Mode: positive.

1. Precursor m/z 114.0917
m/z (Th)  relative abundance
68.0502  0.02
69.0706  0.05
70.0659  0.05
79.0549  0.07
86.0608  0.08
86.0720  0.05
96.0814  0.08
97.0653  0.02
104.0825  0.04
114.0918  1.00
Composition C6H12NO+; not identified further. (p = 0.98). tR 269 s. Energy setting: 35.
Structure candidates for C6H11NO [M+H]+, most likely first: 2,3,4,5-tetrahydro-1H-azepin-7-ol, OC1=CCCCCN1: 0.05; 2-iminohexanal, CCCCC(=N)C=O: 0.05; something else: 0.90
Annotated peaks: 68.0502: C4H6N+ (loss of C2H6O); 69.0706: C5H9+ (loss of CH3NO); 70.0659: C4H8N+ (loss of C2H4O); 79.0549: C6H7+ (loss of H2O + NH3); 86.0608: C4H8NO+ (loss of C2H4); 96.0814: C6H10N+ (loss of H2O); 97.0653: C6H9O+ (loss of NH3); 114.0918: precursor

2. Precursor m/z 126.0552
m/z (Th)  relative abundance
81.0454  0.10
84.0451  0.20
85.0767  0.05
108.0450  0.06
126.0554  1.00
Composition C6H8NO2+; not identified further. (p = 0.97). tR 269 s. Energy setting: 35.
Annotated peaks: 84.0451: C4H6NO+ (loss of C2H2O); 108.0450: C6H6NO+ (loss of H2O); 126.0554: precursor

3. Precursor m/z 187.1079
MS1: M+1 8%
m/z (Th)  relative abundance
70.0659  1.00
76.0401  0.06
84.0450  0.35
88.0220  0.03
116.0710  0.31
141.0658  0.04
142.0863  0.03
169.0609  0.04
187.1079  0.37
Composition C8H15N2O3+; not identified further. Possibly formed in the source. (p = 1.00). tR 270 s. Energy setting: 35.
Annotated peaks: 70.0659: C4H8N+ (loss of C4H7NO3); 76.0401: C2H6NO2+ (loss of C6H9NO); 84.0450: C4H6NO+ (loss of C4H9NO2); 116.0710: C5H10NO2+ (loss of C3H5NO); 187.1079: precursor

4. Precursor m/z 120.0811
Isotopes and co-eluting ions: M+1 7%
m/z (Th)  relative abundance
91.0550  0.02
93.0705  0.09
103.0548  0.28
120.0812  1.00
Composition C8H10N+; not identified further. Possibly formed in the source. (p = 1.00). tR 270 s. Energy setting: 35.
Annotated peaks: 91.0550: C7H7+ (loss of CH3N); 93.0705: C7H9+ (loss of HCN); 103.0548: C8H7+ (loss of NH3); 120.0812: precursor

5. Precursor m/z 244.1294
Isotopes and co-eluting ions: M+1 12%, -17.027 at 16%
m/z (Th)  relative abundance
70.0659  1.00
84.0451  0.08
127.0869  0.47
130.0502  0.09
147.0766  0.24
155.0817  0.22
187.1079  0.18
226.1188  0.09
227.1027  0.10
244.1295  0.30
Likely formula C10H17N3O4 ([M+H]+, ion C10H18N3O4+). (p = 0.95). tR 271 s. Energy setting: 35.
Structure candidates for C10H17N3O4 [M+H]+, most likely first: Pro-Gln, NC(=O)CCC(NC(=O)C1CCCN1)C(=O)O: 0.39; something else: 0.61
Annotated peaks: 70.0659: C4H8N+ (loss of C6H10N2O4); 84.0451: C4H6NO+ (loss of C6H12N2O3); 127.0869: C6H11N2O+ (loss of C4H7NO3); 130.0502: C5H8NO3+ (loss of C5H10N2O); 147.0766: C5H11N2O3+ (loss of C5H7NO); 155.0817: C7H11N2O2+ (loss of C3H7NO2); 187.1079: C8H15N2O3+ (loss of C2H3NO); 226.1188: C10H16N3O3+ (loss of H2O); 227.1027: C10H15N2O4+ (loss of NH3); 244.1295: precursor

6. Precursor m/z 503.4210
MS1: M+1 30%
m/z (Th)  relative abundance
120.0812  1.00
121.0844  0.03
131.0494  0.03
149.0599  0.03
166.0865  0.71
Likely formula C31H51NO3 ([M+NH4]+, ion C31H55N2O3+). Likely class: Carboxylic acids and derivatives. (p = 0.93). tR 271 s. Energy setting: 35.
Annotated peaks: 120.0812: C8H10N+; 166.0865: C9H12NO2+

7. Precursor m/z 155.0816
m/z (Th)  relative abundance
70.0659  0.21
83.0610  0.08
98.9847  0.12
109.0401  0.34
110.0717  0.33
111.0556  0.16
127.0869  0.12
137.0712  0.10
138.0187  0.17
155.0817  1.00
Composition C7H11N2O2+; not identified further. (p = 0.99). tR 271 s. Energy setting: 35.
Annotated peaks: 70.0659: C4H8N+ (loss of C3H3NO2); 83.0610: C4H7N2+ (loss of C3H4O2); 109.0401: C5H5N2O+ (loss of C2H6O); 111.0556: C5H7N2O+ (loss of C2H4O); 127.0869: C6H11N2O+ (loss of CO); 137.0712: C7H9N2O+ (loss of H2O); 155.0817: precursor

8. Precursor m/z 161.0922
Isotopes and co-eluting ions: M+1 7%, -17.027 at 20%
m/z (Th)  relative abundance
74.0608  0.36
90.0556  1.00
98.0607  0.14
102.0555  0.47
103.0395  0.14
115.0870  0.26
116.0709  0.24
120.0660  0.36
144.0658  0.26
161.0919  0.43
Composition C6H13N2O3+; not identified further. Likely class: Carboxylic acids and derivatives. (p = 1.00). tR 272 s. Energy setting: 35.
Annotated peaks: 74.0608: C3H8NO+ (loss of C3H5NO2); 90.0556: C3H8NO2+ (loss of C3H5NO); 98.0607: C5H8NO+ (loss of CH5NO2); 102.0555: C4H8NO2+ (loss of C2H5NO); 103.0395: C4H7O3+ (loss of C2H6N2); 115.0870: C5H11N2O+ (loss of CH2O2); 116.0709: C5H10NO2+ (loss of CH3NO); 120.0660: C4H10NO3+ (loss of C2H3N); 144.0658: C6H10NO3+ (loss of NH3); 161.0919: precursor

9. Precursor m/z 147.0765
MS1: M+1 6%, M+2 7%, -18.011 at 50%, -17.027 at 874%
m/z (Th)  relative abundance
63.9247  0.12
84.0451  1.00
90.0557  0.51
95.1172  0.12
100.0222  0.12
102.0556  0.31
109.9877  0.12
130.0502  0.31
Composition C5H11N2O3+; not identified further. (p = 1.00). tR 273 s. Energy setting: 35.
Annotated peaks: 84.0451: C4H6NO+ (loss of CH5NO2); 90.0557: C3H8NO2+ (loss of C2H3NO); 102.0556: C4H8NO2+ (loss of CH3NO); 130.0502: C5H8NO3+ (loss of NH3)

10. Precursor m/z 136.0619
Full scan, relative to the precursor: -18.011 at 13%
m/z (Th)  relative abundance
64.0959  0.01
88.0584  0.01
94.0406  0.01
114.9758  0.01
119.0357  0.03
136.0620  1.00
Composition C5H6N5+; not identified further. Likely class: Imidazopyrimidines. (p = 1.00). tR 273 s. Energy setting: 35.
Annotated peaks: 94.0406: C4H4N3+ (loss of CH2N2); 119.0357: C5H3N4+ (loss of NH3); 136.0620: precursor

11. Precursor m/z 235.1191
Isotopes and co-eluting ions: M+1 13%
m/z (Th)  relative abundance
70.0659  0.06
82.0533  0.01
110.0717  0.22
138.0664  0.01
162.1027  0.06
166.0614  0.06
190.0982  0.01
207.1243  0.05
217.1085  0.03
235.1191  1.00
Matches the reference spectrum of Cyclo(his-pro). Formula C11H14N4O2, ion [M+H]+, structure C1CC2C(=O)NC(Cc3cnc[nH]3)C(=O)N2C1. tR 274 s. Energy setting: 35.
Annotated peaks: 70.0659: C4H8N+ (loss of C7H7N3O2); 110.0717: C5H8N3+ (loss of C6H7NO2); 138.0664: C6H8N3O+ (loss of C5H7NO); 162.1027: C9H12N3+ (loss of C2H3NO2); 166.0614: C7H8N3O2+ (loss of C4H7N); 190.0982: C10H12N3O+ (loss of CH3NO); 207.1243: C10H15N4O+ (loss of CO); 217.1085: C11H13N4O+ (loss of H2O); 235.1191: precursor

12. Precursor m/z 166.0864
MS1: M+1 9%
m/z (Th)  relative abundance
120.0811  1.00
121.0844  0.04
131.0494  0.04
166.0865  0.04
[M+H]+ of Phenylalanine (C9H11NO2); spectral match. c1(CC(N)C(=O)O)ccccc1. Class: Organic acids and derivatives / Carboxylic acids and derivatives. Possibly an in-source product of scan 6. tR 274 s. Energy setting: 35.
Annotated peaks: 120.0811: C8H10N+ (loss of CH2O2); 131.0494: C9H7O+ (loss of H2O + NH3); 166.0865: precursor

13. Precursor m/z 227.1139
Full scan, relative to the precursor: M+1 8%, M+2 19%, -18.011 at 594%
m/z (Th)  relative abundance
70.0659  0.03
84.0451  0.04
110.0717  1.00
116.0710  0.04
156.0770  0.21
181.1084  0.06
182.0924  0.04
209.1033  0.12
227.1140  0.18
Likely formula C9H14N4O3 ([M+H]+, ion C9H15N4O3+). Likely class: Carboxylic acids and derivatives. (p = 0.98). tR 274 s. Energy setting: 35.
Structure candidates for C9H14N4O3 [M+H]+, most likely first: Alanylhistidine, CC(N)C(=O)NC(Cc1cnc[nH]1)C(=O)O: 0.26; CC(NC(=O)C(N)Cc1cnc[nH]1)C(=O)O: 0.04; Carnosine, NCCC(=O)NC(Cc1cnc[nH]1)C(=O)O: 0.03; something else: 0.67
Annotated peaks: 110.0717: C5H8N3+ (loss of C4H7NO3); 116.0710: C5H10NO2+ (loss of C4H5N3O); 156.0770: C6H10N3O2+ (loss of C3H5NO); 181.1084: C8H13N4O+ (loss of CH2O2); 182.0924: C8H12N3O2+ (loss of CH3NO); 209.1033: C9H13N4O2+ (loss of H2O); 227.1140: precursor

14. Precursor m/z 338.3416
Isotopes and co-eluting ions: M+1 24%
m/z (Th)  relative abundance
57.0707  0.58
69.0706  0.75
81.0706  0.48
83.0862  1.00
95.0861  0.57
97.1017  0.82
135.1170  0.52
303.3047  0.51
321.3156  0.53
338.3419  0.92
Composition C22H44NO+; not identified further. Likely class: Fatty Acyls. Possibly formed in the source. (p = 1.00). tR 275 s. Energy setting: 35.
Annotated peaks: 57.0707: C4H9+; 69.0706: C5H9+; 81.0706: C6H9+; 83.0862: C6H11+; 95.0861: C7H11+; 97.1017: C7H13+; 135.1170: C10H15+; 321.3156: C22H41O+ (loss of NH3); 338.3419: precursor

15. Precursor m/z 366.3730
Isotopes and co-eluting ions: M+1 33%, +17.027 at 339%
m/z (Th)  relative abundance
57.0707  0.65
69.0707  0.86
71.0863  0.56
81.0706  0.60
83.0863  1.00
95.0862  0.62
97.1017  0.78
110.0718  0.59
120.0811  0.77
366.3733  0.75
Composition C24H48NO+; not identified further. Likely class: Fatty Acyls. (p = 0.95). tR 275 s. Energy setting: 35.
Annotated peaks: 57.0707: C4H9+; 69.0707: C5H9+; 71.0863: C5H11+; 81.0706: C6H9+; 83.0863: C6H11+; 95.0862: C7H11+; 97.1017: C7H13+; 366.3733: precursor

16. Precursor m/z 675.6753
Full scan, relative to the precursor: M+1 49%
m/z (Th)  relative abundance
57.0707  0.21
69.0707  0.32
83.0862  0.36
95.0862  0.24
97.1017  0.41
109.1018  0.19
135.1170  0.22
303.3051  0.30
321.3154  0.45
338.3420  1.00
Composition C44H87N2O2+; not identified further. (p = 0.99). tR 275 s. Energy setting: 35.
Annotated peaks: 57.0707: C4H9+; 69.0707: C5H9+; 83.0862: C6H11+; 95.0862: C7H11+; 97.1017: C7H13+; 109.1018: C8H13+; 135.1170: C10H15+; 303.3051: C22H39+; 321.3154: C22H41O+; 338.3420: C22H44NO+

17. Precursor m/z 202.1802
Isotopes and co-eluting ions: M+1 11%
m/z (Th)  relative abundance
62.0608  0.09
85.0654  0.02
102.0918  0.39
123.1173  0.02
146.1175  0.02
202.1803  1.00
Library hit: 4-Hydroxy-1-(2-hydroxyethyl)-2,2,6,6-tetramethylpiperidine; C11H23NO2; [M+H]+; CC1(C)CC(O)CC(C)(C)N1CCO. tR 275 s. Energy setting: 35.
Annotated peaks: 62.0608: C2H8NO+ (loss of C9H16O); 85.0654: C5H9O+ (loss of C6H15NO); 102.0918: C5H12NO+ (loss of C6H12O); 123.1173: C9H15+ (loss of C2H9NO2); 146.1175: C7H16NO2+ (loss of C4H8); 202.1803: precursor

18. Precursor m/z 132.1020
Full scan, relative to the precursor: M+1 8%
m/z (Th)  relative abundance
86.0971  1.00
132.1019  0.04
Likely formula C6H13NO2 ([M+H]+, ion C6H14NO2+). Likely class: Carboxylic acids and derivatives. (p = 0.99). tR 276 s. Energy setting: 35.
Structure candidates for C6H13NO2 [M+H]+, most likely first: Leucine, CC(C)CC(N)C(=O)O: 0.25; Isoleucine, CCC(C)C(N)C(=O)O: 0.06; something else: 0.69
Annotated peaks: 86.0971: C5H12N+ (loss of CH2O2); 132.1019: precursor

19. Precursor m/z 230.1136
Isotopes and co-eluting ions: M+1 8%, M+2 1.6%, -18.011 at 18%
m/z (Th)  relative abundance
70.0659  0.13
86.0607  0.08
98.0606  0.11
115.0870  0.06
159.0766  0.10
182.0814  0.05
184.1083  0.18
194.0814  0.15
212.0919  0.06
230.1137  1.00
Composition C9H16N3O4+; not identified further. (p = 0.96). tR 276 s. Energy setting: 35.
Annotated peaks: 70.0659: C4H8N+ (loss of C5H8N2O4); 86.0607: C4H8NO+ (loss of C5H8N2O3); 98.0606: C5H8NO+ (loss of C4H8N2O3); 115.0870: C5H11N2O+ (loss of C4H5NO3); 159.0766: C6H11N2O3+ (loss of C3H5NO); 184.1083: C8H14N3O2+ (loss of CH2O2); 230.1137: precursor

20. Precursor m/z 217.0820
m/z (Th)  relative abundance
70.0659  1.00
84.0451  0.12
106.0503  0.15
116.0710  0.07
Composition C8H13N2O5+; not identified further. (p = 1.00). tR 276 s. Energy setting: 35.
Structure candidates for C8H12N2O5 [M+H]+, most likely first: O=C1CCC(C(=O)NC(CO)C(=O)O)N1: 0.41; something else: 0.59
Annotated peaks: 70.0659: C4H8N+ (loss of C4H5NO5); 84.0451: C4H6NO+ (loss of C4H7NO4); 106.0503: C3H8NO3+ (loss of C5H5NO2); 116.0710: C5H10NO2+ (loss of C3H3NO3)

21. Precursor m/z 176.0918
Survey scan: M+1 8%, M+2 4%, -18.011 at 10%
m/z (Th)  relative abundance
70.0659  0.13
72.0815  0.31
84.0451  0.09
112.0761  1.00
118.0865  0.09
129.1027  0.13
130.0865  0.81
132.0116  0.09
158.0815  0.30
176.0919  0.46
Likely formula C7H13NO4 ([M+H]+, ion C7H14NO4+). (p = 0.98). tR 277 s. Energy setting: 35.
Annotated peaks: 70.0659: C4H8N+ (loss of C3H6O4); 72.0815: C4H10N+ (loss of C3H4O4); 84.0451: C4H6NO+ (loss of C3H8O3); 112.0761: C6H10NO+ (loss of CH2O2 + H2O); 118.0865: C5H12NO2+ (loss of C2H2O2); 130.0865: C6H12NO2+ (loss of CH2O2); 158.0815: C7H12NO3+ (loss of H2O); 176.0919: precursor

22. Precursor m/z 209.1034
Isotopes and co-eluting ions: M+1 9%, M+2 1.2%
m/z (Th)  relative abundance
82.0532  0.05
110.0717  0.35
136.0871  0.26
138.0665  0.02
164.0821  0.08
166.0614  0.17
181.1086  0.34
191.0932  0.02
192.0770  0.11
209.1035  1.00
Composition C9H13N4O2+; not identified further. Likely class: Carboxylic acids and derivatives. (p = 1.00). tR 277 s. Energy setting: 35.
Annotated peaks: 110.0717: C5H8N3+ (loss of C4H5NO2); 136.0871: C7H10N3+ (loss of C2H3NO2); 138.0665: C6H8N3O+ (loss of C3H5NO); 164.0821: C8H10N3O+ (loss of CH3NO); 166.0614: C7H8N3O2+ (loss of C2H5N); 181.1086: C8H13N4O+ (loss of CO); 191.0932: C9H11N4O+ (loss of H2O); 192.0770: C9H10N3O2+ (loss of NH3); 209.1035: precursor

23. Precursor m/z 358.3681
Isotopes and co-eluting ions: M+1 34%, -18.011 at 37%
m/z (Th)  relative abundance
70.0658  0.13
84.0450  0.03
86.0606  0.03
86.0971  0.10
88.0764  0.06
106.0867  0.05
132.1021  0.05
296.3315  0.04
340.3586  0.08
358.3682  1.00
Tentative composition C22H48NO2+. (p = 0.86). tR 277 s. Energy setting: 35.
Annotated peaks: 296.3315: C20H42N+ (loss of C2H6O2); 340.3586: C22H46NO+ (loss of H2O); 358.3682: precursor

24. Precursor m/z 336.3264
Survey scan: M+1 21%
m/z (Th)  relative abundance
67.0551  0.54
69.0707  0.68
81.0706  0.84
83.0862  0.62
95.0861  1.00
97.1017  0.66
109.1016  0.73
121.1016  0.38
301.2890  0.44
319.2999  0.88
Likely formula C22H41NO ([M+H]+, ion C22H42NO+). (p = 0.93). tR 278 s. Energy setting: 35.
Annotated peaks: 67.0551: C5H7+; 69.0707: C5H9+; 81.0706: C6H9+; 83.0862: C6H11+; 95.0861: C7H11+; 97.1017: C7H13+; 109.1016: C8H13+; 121.1016: C9H13+; 319.2999: C22H39O+ (loss of NH3)

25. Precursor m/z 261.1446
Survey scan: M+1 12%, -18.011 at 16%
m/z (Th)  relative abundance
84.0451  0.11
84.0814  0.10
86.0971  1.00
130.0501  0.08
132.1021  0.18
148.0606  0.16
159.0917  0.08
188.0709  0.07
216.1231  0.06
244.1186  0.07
[M+H]+ of C11H20N2O5. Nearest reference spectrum Leu-Glu, CC(C)CC(N)C(=O)NC(CCC(=O)O)C(=O)O; the fit is partial, so an isomer is as likely. Alternative with the same formula: gamma-Glutamylleucine (CC(C)CC(NC(=O)CCC(N)C(=O)O)C(=O)O). (Carboxylic acids and derivatives). tR 280 s. Energy setting: 35.
Annotated peaks: 84.0451: C4H6NO+ (loss of C7H15NO4); 84.0814: C5H10N+ (loss of C6H11NO5); 86.0971: C5H12N+ (loss of C6H9NO5); 130.0501: C5H8NO3+ (loss of C6H13NO2); 148.0606: C5H10NO4+ (loss of C6H11NO)

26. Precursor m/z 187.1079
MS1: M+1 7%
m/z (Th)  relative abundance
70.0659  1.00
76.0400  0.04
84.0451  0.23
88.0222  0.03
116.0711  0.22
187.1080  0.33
Composition C8H15N2O3+; not identified further. Possibly formed in the source. (p = 1.00). tR 280 s. Energy setting: 35.
Annotated peaks: 70.0659: C4H8N+ (loss of C4H7NO3); 84.0451: C4H6NO+ (loss of C4H9NO2); 116.0711: C5H10NO2+ (loss of C3H5NO); 187.1080: precursor

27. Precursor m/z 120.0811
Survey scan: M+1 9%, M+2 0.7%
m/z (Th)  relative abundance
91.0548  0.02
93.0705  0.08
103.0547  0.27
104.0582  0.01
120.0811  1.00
Composition C8H10N+; not identified further. Possibly formed in the source. (p = 1.00). tR 281 s. Energy setting: 35.
Annotated peaks: 91.0548: C7H7+ (loss of CH3N); 93.0705: C7H9+ (loss of HCN); 103.0547: C8H7+ (loss of NH3); 120.0811: precursor

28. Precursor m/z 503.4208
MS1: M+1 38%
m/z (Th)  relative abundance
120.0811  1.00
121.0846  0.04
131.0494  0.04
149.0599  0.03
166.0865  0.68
Likely formula C31H51NO3 ([M+NH4]+, ion C31H55N2O3+). Likely class: Carboxylic acids and derivatives. (p = 0.93). tR 281 s. Energy setting: 35.
Annotated peaks: 120.0811: C8H10N+; 166.0865: C9H12NO2+

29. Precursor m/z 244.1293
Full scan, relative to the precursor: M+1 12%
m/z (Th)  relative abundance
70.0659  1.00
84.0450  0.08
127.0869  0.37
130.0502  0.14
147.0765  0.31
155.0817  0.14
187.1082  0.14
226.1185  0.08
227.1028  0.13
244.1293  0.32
Likely formula C10H17N3O4 ([M+H]+, ion C10H18N3O4+). (p = 0.96). tR 282 s. Energy setting: 35.
Structure candidates for C10H17N3O4 [M+H]+, most likely first: Pro-Gln, NC(=O)CCC(NC(=O)C1CCCN1)C(=O)O: 0.39; something else: 0.61
Annotated peaks: 70.0659: C4H8N+ (loss of C6H10N2O4); 84.0450: C4H6NO+ (loss of C6H12N2O3); 127.0869: C6H11N2O+ (loss of C4H7NO3); 130.0502: C5H8NO3+ (loss of C5H10N2O); 147.0765: C5H11N2O3+ (loss of C5H7NO); 155.0817: C7H11N2O2+ (loss of C3H7NO2); 187.1082: C8H15N2O3+ (loss of C2H3NO); 226.1185: C10H16N3O3+ (loss of H2O); 227.1028: C10H15N2O4+ (loss of NH3); 244.1293: precursor

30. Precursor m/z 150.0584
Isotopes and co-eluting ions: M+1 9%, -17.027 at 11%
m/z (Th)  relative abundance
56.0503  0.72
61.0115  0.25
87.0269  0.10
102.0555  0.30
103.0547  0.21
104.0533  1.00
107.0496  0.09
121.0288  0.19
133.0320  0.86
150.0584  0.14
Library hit: Methionine; C5H11NO2S; [M+H]+; CSCCC(N)C(=O)O. Compound class: Organic acids and derivatives > Carboxylic acids and derivatives. tR 282 s. Energy setting: 35.
Annotated peaks: 56.0503: C3H6N+ (loss of C2H6O2S); 61.0115: C2H5S+ (loss of C3H7NO2); 87.0269: C4H7S+ (loss of CH5NO2); 102.0555: C4H8NO2+ (loss of CH4S); 104.0533: C4H10NS+ (loss of CH2O2); 133.0320: C5H9O2S+ (loss of NH3); 150.0584: precursor

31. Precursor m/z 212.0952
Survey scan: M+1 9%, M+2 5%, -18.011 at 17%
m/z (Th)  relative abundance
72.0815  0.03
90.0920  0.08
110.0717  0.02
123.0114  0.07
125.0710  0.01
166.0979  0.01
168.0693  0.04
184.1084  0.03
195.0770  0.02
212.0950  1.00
Composition C7H18NO4S+; not identified further. Likely class: Organic sulfonic acids and derivatives. (p = 1.00). tR 283 s. Energy setting: 35.
Structure candidates for C7H17NO4S [M+H]+, most likely first: C[N+](C)(CCO)CCCS(=O)(=O)[O-]: 0.30; something else: 0.70
Annotated peaks: 72.0815: C4H10N+ (loss of C3H8O4S); 90.0920: C4H12NO+ (loss of C3H6O3S); 123.0114: C3H7O3S+ (loss of C4H11NO); 168.0693: C5H14NO3S+ (loss of C2H4O); 212.0950: precursor

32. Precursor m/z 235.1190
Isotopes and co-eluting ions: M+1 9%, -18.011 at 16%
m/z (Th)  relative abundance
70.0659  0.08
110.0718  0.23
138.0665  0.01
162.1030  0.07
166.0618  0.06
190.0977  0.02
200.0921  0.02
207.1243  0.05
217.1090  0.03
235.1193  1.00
Neutral formula C11H14N4O2 ([M+H]+); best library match Cyclo(his-pro), SMILES O=C1NC(Cc2cnc[nH]2)C(=O)N2CCCC12. Class: Organic acids and derivatives / Carboxylic acids and derivatives. tR 284 s. Energy setting: 35.
Annotated peaks: 70.0659: C4H8N+ (loss of C7H7N3O2); 110.0718: C5H8N3+ (loss of C6H7NO2); 138.0665: C6H8N3O+ (loss of C5H7NO); 162.1030: C9H12N3+ (loss of C2H3NO2); 166.0618: C7H8N3O2+ (loss of C4H7N); 190.0977: C10H12N3O+ (loss of CH3NO); 207.1243: C10H15N4O+ (loss of CO); 217.1090: C11H13N4O+ (loss of H2O); 235.1193: precursor

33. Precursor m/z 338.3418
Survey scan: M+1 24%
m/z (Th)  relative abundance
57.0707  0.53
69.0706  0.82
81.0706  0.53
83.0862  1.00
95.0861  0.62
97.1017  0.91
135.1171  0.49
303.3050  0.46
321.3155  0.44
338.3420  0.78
Composition C22H44NO+; not identified further. Likely class: Fatty Acyls. Possibly formed in the source. (p = 1.00). tR 285 s. Energy setting: 35.
Annotated peaks: 57.0707: C4H9+; 69.0706: C5H9+; 81.0706: C6H9+; 83.0862: C6H11+; 95.0861: C7H11+; 97.1017: C7H13+; 135.1171: C10H15+; 303.3050: C22H39+ (loss of H2O + NH3); 321.3155: C22H41O+ (loss of NH3); 338.3420: precursor

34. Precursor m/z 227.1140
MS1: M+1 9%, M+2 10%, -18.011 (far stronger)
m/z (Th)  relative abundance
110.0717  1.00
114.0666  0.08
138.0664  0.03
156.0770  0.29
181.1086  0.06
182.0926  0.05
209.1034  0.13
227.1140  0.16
Likely formula C9H14N4O3 ([M+H]+, ion C9H15N4O3+). Likely class: Carboxylic acids and derivatives. (p = 0.98). tR 285 s. Energy setting: 35.
Structure candidates for C9H14N4O3 [M+H]+, most likely first: Alanylhistidine, CC(N)C(=O)NC(Cc1cnc[nH]1)C(=O)O: 0.26; CC(NC(=O)C(N)Cc1cnc[nH]1)C(=O)O: 0.04; Carnosine, NCCC(=O)NC(Cc1cnc[nH]1)C(=O)O: 0.03; something else: 0.67
Annotated peaks: 110.0717: C5H8N3+ (loss of C4H7NO3); 114.0666: C4H8N3O+ (loss of C5H7NO2); 156.0770: C6H10N3O2+ (loss of C3H5NO); 181.1086: C8H13N4O+ (loss of CH2O2); 182.0926: C8H12N3O2+ (loss of CH3NO); 209.1034: C9H13N4O2+ (loss of H2O); 227.1140: precursor

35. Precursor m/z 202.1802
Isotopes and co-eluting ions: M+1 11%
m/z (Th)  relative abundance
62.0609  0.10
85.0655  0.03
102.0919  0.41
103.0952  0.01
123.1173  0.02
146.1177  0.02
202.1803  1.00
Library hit: 4-Hydroxy-1-(2-hydroxyethyl)-2,2,6,6-tetramethylpiperidine; C11H23NO2; [M+H]+; CC1(C)CC(O)CC(C)(C)N1CCO. tR 286 s. Energy setting: 35.
Annotated peaks: 62.0609: C2H8NO+ (loss of C9H16O); 85.0655: C5H9O+ (loss of C6H15NO); 102.0919: C5H12NO+ (loss of C6H12O); 123.1173: C9H15+ (loss of C2H9NO2); 146.1177: C7H16NO2+ (loss of C4H8); 202.1803: precursor

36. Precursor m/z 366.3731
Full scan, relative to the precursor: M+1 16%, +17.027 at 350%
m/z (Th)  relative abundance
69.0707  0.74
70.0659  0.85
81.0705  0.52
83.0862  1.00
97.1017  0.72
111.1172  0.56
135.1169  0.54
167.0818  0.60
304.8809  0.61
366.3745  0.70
Composition C24H48NO+; not identified further. Likely class: Fatty Acyls. (p = 0.95). tR 286 s. Energy setting: 35.
Annotated peaks: 69.0707: C5H9+; 70.0659: C4H8N+; 81.0705: C6H9+; 83.0862: C6H11+; 97.1017: C7H13+; 111.1172: C8H15+; 135.1169: C10H15+; 366.3745: precursor

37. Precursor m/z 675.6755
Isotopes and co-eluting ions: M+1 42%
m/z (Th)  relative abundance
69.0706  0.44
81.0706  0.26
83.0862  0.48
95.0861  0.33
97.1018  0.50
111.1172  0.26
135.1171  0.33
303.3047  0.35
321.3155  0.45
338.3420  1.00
Composition C44H87N2O2+; not identified further. Likely class: Fatty Acyls. (p = 0.99). tR 286 s. Energy setting: 35.
Annotated peaks: 69.0706: C5H9+; 81.0706: C6H9+; 83.0862: C6H11+; 95.0861: C7H11+; 97.1018: C7H13+; 111.1172: C8H15+; 135.1171: C10H15+; 321.3155: C22H41O+; 338.3420: C22H44NO+

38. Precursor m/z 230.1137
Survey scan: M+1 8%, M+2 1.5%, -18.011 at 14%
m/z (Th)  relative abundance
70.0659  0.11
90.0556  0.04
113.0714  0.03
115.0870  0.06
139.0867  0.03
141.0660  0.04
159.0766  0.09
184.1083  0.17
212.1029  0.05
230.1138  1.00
Composition C9H16N3O4+; not identified further. Likely class: Carboxylic acids and derivatives. (p = 0.99). tR 286 s. Energy setting: 35.
Annotated peaks: 70.0659: C4H8N+ (loss of C5H8N2O4); 90.0556: C3H8NO2+ (loss of C6H8N2O2); 113.0714: C5H9N2O+ (loss of C4H7NO3); 115.0870: C5H11N2O+ (loss of C4H5NO3); 139.0867: C7H11N2O+ (loss of C2H5NO3); 141.0660: C6H9N2O2+ (loss of C3H7NO2); 159.0766: C6H11N2O3+ (loss of C3H5NO); 184.1083: C8H14N3O2+ (loss of CH2O2); 212.1029: C9H14N3O3+ (loss of H2O); 230.1138: precursor

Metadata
Source: Bacteroides thetaiotaomicron
Acquired on: Thermo Q-Exactive HF
Preparation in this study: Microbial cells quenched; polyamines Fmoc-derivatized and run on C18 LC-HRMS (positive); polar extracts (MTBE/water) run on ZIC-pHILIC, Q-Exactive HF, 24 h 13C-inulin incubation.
Material: microbial cells
Time: 24 h
Strain: ATCC 29148
Treatment: 13C-labelled inulin tracer
Method: HILIC-HRMS
Study: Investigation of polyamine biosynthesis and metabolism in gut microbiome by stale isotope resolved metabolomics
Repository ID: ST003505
